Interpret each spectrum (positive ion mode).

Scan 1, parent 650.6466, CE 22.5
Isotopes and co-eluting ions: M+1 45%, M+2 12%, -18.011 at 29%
strong (>30%): 264.269 [C18H34N+] 278.284 [C19H36N+]
medium (5-30%): 296.294 [C19H38NO+] 632.635 [C42H82NO2+ (loss of H2O)]
weak (<5%): 192.862 266.283 [C18H36N+] 282.279 [C18H36NO+] 292.300 614.624 [C42H80NO+ (loss of 2 H2O)]
Result: Fragments are those of a ceramide. Mass fits Cer 42:1;O2, C42H83NO3, as [M+H]+. RT = 720 s

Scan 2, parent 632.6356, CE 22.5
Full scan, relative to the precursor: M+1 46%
strong (>30%): 264.269 [C18H34N+] 278.284 [C19H36N+]
medium (5-30%): 282.280 [C18H36NO+] 589.671 632.632 [C42H82NO2+ (precursor)]
weak (<5%): 146.981 245.254 296.294 [C19H38NO+] 356.090 582.412
Result: Ion formula C42H82NO2+; adduct and structure open. Class: Sphingolipids. Estimated probability 1.00. RT = 723 s

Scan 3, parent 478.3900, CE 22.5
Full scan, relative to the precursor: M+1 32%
strong (>30%): 88.112 [C5H14N+]
weak (<5%): 102.127
Result: Ion formula C29H52NO4+; adduct and structure open. Estimated probability 0.97. RT = 729 s

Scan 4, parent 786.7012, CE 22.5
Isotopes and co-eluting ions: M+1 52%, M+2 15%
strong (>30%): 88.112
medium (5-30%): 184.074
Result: No annotation. RT = 731 s

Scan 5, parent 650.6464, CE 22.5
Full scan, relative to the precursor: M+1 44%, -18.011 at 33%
strong (>30%): 264.269 [C18H34N+]
medium (5-30%): 282.279 [C18H36NO+] 632.634 [C42H82NO2+ (loss of H2O)]
weak (<5%): 109.110 185.977 230.248 [C14H32NO+] 252.269 [C17H34N+] 271.795 325.993 489.376
Result: Lipid: Cer 18:1;O2/24:0 (C42H83NO3, [M+H]+). RT = 736 s

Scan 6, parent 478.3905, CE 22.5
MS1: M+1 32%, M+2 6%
strong (>30%): 88.112 [C5H14N+]
Result: Ion formula C29H52NO4+; adduct and structure open. Estimated probability 0.97. RT = 737 s

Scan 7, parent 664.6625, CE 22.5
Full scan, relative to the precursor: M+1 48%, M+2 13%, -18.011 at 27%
strong (>30%): 278.284 [C19H36N+]
medium (5-30%): 266.285 [C18H36N+] 296.295 [C19H38NO+] 628.638 [C43H82NO+ (loss of 2 H2O)] 646.649 [C43H84NO2+ (loss of H2O)]
weak (<5%): 264.269
Result: C43H86NO3+; most likely C43H85NO3 as [M+H]+. No structure assigned. Class: Sphingolipids. Estimated probability 0.96. RT = 740 s

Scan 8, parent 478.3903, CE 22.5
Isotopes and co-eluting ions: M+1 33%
strong (>30%): 88.112 [C5H14N+]
Result: Ion formula C29H52NO4+; adduct and structure open. Estimated probability 0.97. RT = 745 s

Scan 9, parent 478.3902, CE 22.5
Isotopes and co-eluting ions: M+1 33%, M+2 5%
strong (>30%): 88.112 [C5H14N+]
Result: Ion formula C29H52NO4+; adduct and structure open. Estimated probability 0.97. RT = 753 s

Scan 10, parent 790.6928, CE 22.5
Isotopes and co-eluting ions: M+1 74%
strong (>30%): 519.440 [C33H59O4+] 547.474 [C35H63O4+]
medium (5-30%): 237.223 [C16H29O+] 496.806
weak (<5%): 69.063 115.100 195.017 306.014 733.057
Result: Lipid: TG 46:3 (C49H88O6, [M+NH4]+). RT = 767 s

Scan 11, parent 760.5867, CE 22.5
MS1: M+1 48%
strong (>30%): 184.073 [C5H15NO4P+]
weak (<5%): 760.582 [C42H83NO8P+ (precursor)]
Result: Level 3: PC 34:1 | C42H82NO8P | [M+H]+. RT = 772 s

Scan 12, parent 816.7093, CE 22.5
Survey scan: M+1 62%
strong (>30%): 519.442 [C33H59O4+] 545.457 [C35H61O4+] 573.487 [C37H65O4+]
medium (5-30%): 69.070 [C5H9+] 81.070 [C6H9+] 95.086 [C7H11+] 109.101 [C8H13+] 184.074 438.907 547.471 [C35H63O4+]
Result: Level 3: TG 48:4 | C51H90O6 | [M+NH4]+. RT = 775 s

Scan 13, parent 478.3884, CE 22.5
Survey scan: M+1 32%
strong (>30%): 88.112 [C5H14N+]
Result: Ion formula C29H52NO4+; adduct and structure open. Estimated probability 0.97. RT = 778 s

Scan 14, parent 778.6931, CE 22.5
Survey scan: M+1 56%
strong (>30%): 507.441 [C32H59O4+] 547.476
medium (5-30%): 81.070 [C6H9+] 88.112 116.144 414.866 479.409 [C30H55O4+] 535.473 [C34H63O4+] 575.502 [C37H67O4+]
weak (<5%): 384.288
Result: Ion formula C48H92NO6+; adduct and structure open. Class: Glycerolipids. Estimated probability 0.99. RT = 779 s

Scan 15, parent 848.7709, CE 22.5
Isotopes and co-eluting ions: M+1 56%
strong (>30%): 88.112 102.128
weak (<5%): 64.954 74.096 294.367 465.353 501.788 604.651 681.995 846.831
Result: Ion formula C53H102NO6+; adduct and structure open. Class: Glycerolipids. Estimated probability 0.96. RT = 779 s

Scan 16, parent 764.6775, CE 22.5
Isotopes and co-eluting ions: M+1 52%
strong (>30%): 102.128 491.411 [C31H55O4+] 493.425 [C31H57O4+] 519.439 [C33H59O4+] 521.457 [C33H61O4+] 549.488 [C35H65O4+]
medium (5-30%): 95.086 [C7H11+] 313.273 [C19H37O3+] 465.394 [C29H53O4+] 495.442 [C31H59O4+]
Result: Ion formula C47H90NO6+; adduct and structure open. Class: Glycerolipids. Estimated probability 1.00. RT = 781 s

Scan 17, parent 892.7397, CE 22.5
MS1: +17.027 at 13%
strong (>30%): 547.474 [C35H63O4+] 575.502 [C37H67O4+] 577.517 [C37H69O4+] 593.512 [C37H69O5+] 603.536 [C39H71O4+] 621.486 [C41H65O4+]
medium (5-30%): 67.054 [C5H7+] 81.070 [C6H9+] 121.101 [C9H13+] 619.534 [C42H69NO2+•]
Result: triacylglycerol; TG 54:8; C57H94O6; [M+NH4]+. Sum composition; the individual chains are not resolved. RT = 781 s

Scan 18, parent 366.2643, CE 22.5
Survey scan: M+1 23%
strong (>30%): 88.112 [C5H14N+]
Result: Ion formula C21H36NO4+; adduct and structure open. Estimated probability 0.94. RT = 782 s.
Ranked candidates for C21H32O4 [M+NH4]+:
  0.11 CC(=O)C1(O)CCC2C3CCC4CC(O)CCC4(C)C3C(=O)CC21C
  0.89 other

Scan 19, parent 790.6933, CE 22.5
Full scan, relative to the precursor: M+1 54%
strong (>30%): 493.424 [C31H57O4+] 519.442 [C33H59O4+] 521.458 [C33H61O4+] 547.473 [C35H63O4+]
medium (5-30%): 95.085 [C7H11+] 491.409 [C31H55O4+] 517.424 [C33H57O4+] 545.456 [C35H61O4+] 573.488 [C37H65O4+] 575.501 [C37H67O4+]
Result: triacylglycerol; TG 46:3; C49H88O6; [M+NH4]+. RT = 783 s

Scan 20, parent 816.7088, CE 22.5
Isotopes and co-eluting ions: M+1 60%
strong (>30%): 519.440 [C33H59O4+] 545.457 [C35H61O4+] 547.473 [C35H63O4+] 573.487 [C37H65O4+]
medium (5-30%): 81.070 [C6H9+] 95.085 [C7H11+] 135.117 [C10H15+] 311.259 [C19H35O3+] 517.428 [C33H57O4+] 521.455 [C33H61O4+]
Result: triacylglycerol; TG 48:4; C51H90O6; [M+NH4]+. RT = 783 s

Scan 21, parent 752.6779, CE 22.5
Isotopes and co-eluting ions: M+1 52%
strong (>30%): 467.408 [C29H55O4+] 481.424 [C30H57O4+] 493.425 [C31H57O4+] 507.441 [C32H59O4+] 535.468
medium (5-30%): 88.112 479.411 [C30H55O4+] 509.452 521.457 [C33H61O4+] 646.217
Result: Ion formula C46H90NO6+; adduct and structure open. Class: Glycerolipids. Estimated probability 1.00. RT = 785 s

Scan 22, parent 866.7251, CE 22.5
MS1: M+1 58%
strong (>30%): 521.456 [C33H61O4+]
medium (5-30%): 67.082 95.086 [C7H11+] 110.100 111.080 [C7H11O+] 311.235 511.924 595.470 [C39H63O4+] 651.503 791.498
Result: C55H96NO6+; most likely C55H92O6 as [M+NH4]+. No structure assigned. Class: Glycerolipids. Estimated probability 0.97. RT = 788 s

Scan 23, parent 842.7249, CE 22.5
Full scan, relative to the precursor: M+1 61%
strong (>30%): 545.458 [C35H61O4+] 547.470 [C35H63O4+] 571.471 [C37H63O4+] 573.489 [C37H65O4+]
medium (5-30%): 67.055 [C5H7+] 81.070 [C6H9+] 95.086 [C7H11+] 121.101 [C9H13+] 311.260 [C19H35O3+] 599.506 [C39H67O4+]
Result: Level 3: TG 50:5 | C53H92O6 | [M+NH4]+. RT = 788 s

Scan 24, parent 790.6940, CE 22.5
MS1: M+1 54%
strong (>30%): 519.441 [C33H59O4+] 521.458 [C33H61O4+] 549.485 [C35H65O4+]
medium (5-30%): 95.086 [C7H11+] 109.101 [C8H13+] 491.408 [C31H55O4+] 495.441 [C31H59O4+] 517.423 [C33H57O4+] 545.454 [C35H61O4+] 547.471 [C35H63O4+]
Result: Level 3: TG 46:3 | C49H88O6 | [M+NH4]+. Sum composition; the individual chains are not resolved. RT = 790 s

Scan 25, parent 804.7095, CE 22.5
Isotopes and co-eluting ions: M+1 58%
strong (>30%): 507.438 519.438 [C33H59O4+] 533.454 [C34H61O4+]
medium (5-30%): 69.945 81.070 [C6H9+] 183.049 293.014 547.474 [C35H63O4+] 561.485 [C36H65O4+] 589.521 [C38H69O4+]
Result: Lipid: TG 47:3 (C50H90O6, [M+NH4]+). RT = 793 s

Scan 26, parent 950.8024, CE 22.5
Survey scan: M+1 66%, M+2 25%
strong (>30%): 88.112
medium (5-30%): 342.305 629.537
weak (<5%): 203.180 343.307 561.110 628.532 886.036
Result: No annotation. RT = 794 s

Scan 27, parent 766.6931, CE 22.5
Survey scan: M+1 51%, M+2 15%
strong (>30%): 467.410 [C29H55O4+] 495.439 [C31H59O4+] 521.456 [C33H61O4+] 549.487 [C35H65O4+]
medium (5-30%): 95.086 [C7H11+] 102.025 102.127 [C6H16N+] 183.175 [C12H23O+] 357.709 493.424 [C31H57O4+]
Result: Lipid: TG 44:1 (C47H88O6, [M+NH4]+). RT = 795 s

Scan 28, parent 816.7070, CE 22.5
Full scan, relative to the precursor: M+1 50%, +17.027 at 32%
strong (>30%): 549.487 [C35H65O4+]
medium (5-30%): 95.086 [C7H11+] 111.080 [C7H11O+] 233.189 [C16H25O+] 237.851 319.324 545.453 547.471 [C35H63O4+] 573.487 [C37H65O4+] 644.910
Result: C51H94NO6+; most likely C51H90O6 as [M+NH4]+. No structure assigned. Class: Glycerolipids. Estimated probability 1.00. RT = 800 s

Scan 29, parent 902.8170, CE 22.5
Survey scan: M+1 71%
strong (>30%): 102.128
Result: Ion formula C57H108NO6+; adduct and structure open. Class: Glycerolipids. Estimated probability 0.98. RT = 801 s

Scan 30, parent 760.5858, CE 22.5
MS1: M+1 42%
strong (>30%): 184.074 [C5H15NO4P+]
weak (<5%): 198.178 333.935 606.853
Result: phosphatidylcholine; PC 34:1; C42H82NO8P; [M+H]+. RT = 802 s

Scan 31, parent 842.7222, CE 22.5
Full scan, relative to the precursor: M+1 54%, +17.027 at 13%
strong (>30%): 523.471 [C33H63O4+] 575.503 [C37H67O4+]
medium (5-30%): 95.086 [C7H11+] 233.190 [C16H25O+] 311.258 [C19H35O3+] 495.443 [C31H59O4+] 569.458 [C37H61O4+] 571.474 [C37H63O4+] 573.485 [C37H65O4+] 577.518 [C37H69O4+]
Result: [M+NH4]+ of TG 50:5, C53H92O6 (rule-based lipid annotation). RT = 804 s

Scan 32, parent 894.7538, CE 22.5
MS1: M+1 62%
strong (>30%): 81.070 [C6H9+] 95.086 [C7H11+] 521.458 [C33H61O4+] 547.474 [C35H63O4+] 575.506 595.472 [C39H63O4+] 623.507 [C41H67O4+]
medium (5-30%): 121.102 [C9H13+] 201.165 [C15H21+] 311.259 [C19H35O3+]
Result: Ion formula C57H100NO6+; adduct and structure open. Class: Glycerolipids. Estimated probability 0.94. RT = 806 s

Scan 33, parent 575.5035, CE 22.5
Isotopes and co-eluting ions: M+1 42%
strong (>30%): 575.503 [C37H67O4+ (precursor)]
medium (5-30%): 69.070 [C5H9+] 81.070 [C6H9+] 83.086 [C6H11+] 109.101 [C8H13+] 111.117 [C8H15+] 121.101 [C9H13+] 135.117 [C10H15+] 265.253 [C18H33O+]
weak (<5%): 97.101 [C7H13+]
Result: Tentative composition C37H67O4+. Estimated probability 0.84. RT = 806 s

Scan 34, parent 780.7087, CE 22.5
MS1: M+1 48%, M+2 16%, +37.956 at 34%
strong (>30%): 481.426 [C30H57O4+] 509.456 [C32H61O4+] 521.456 [C33H61O4+] 535.473 [C34H63O4+] 549.490 [C35H65O4+] 563.504 [C36H67O4+]
medium (5-30%): 95.086 [C7H11+] 109.101 [C8H13+] 493.423 [C31H57O4+] 507.440 [C32H59O4+]
Result: [M+NH4]+ of TG 45:1, C48H90O6 (rule-based lipid annotation). RT = 807 s

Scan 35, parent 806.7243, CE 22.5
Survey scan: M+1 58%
strong (>30%): 507.440 [C32H59O4+] 535.472 [C34H63O4+] 547.473 [C35H63O4+]
medium (5-30%): 81.070 [C6H9+] 95.086 [C7H11+] 563.505 [C36H67O4+] 575.505 [C37H67O4+]
weak (<5%): 83.086 [C6H11+] 109.101 [C8H13+] 519.440 [C33H59O4+]
Result: Level 3: TG 47:2 | C50H92O6 | [M+NH4]+. RT = 811 s

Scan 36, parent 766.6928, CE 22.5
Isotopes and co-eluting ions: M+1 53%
strong (>30%): 493.424 [C31H57O4+] 495.442 [C31H59O4+] 521.459 [C33H61O4+] 523.472 [C33H63O4+]
medium (5-30%): 95.086 [C7H11+] 102.128 549.486 [C35H65O4+] 551.500 [C35H67O4+] 639.793 692.777
Result: Ion formula C47H92NO6+; adduct and structure open. Class: Glycerolipids. Estimated probability 1.00. RT = 811 s

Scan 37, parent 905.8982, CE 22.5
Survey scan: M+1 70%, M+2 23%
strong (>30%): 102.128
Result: No confident match or formula. RT = 812 s

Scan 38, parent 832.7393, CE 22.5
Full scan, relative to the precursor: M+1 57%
strong (>30%): 547.472 [C35H63O4+] 561.488 [C36H65O4+]
medium (5-30%): 95.086 [C7H11+] 237.221 [C16H29O+] 533.457 [C34H61O4+] 535.470 [C34H63O4+] 575.505 [C37H67O4+] 589.520 [C38H69O4+]
weak (<5%): 81.070 [C6H9+] 251.237 [C17H31O+]
Result: triacylglycerol; TG 49:3; C52H94O6; [M+NH4]+. Only the total of carbons and double bonds is known. RT = 815 s

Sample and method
Organism or sample type: Homo sapiens
Mass spectrometer: Thermo Q Exactive Orbitrap
Study design: Monophasic lipid extraction was characterised in HepG2 cancer cells. Cells were treated with a desaturase inhibitor for 24 h and compared with untreated controls to see changes in lipid families.
This injection: strain: HepG2; treatment: untreated control; material: HepG2 cells; method: Reversed phase; Acquity CSH C18 (100 x 2.1mm, 1.7um); time: 24 h
Study: Monophasic lipidomics extraction in cancer cell line
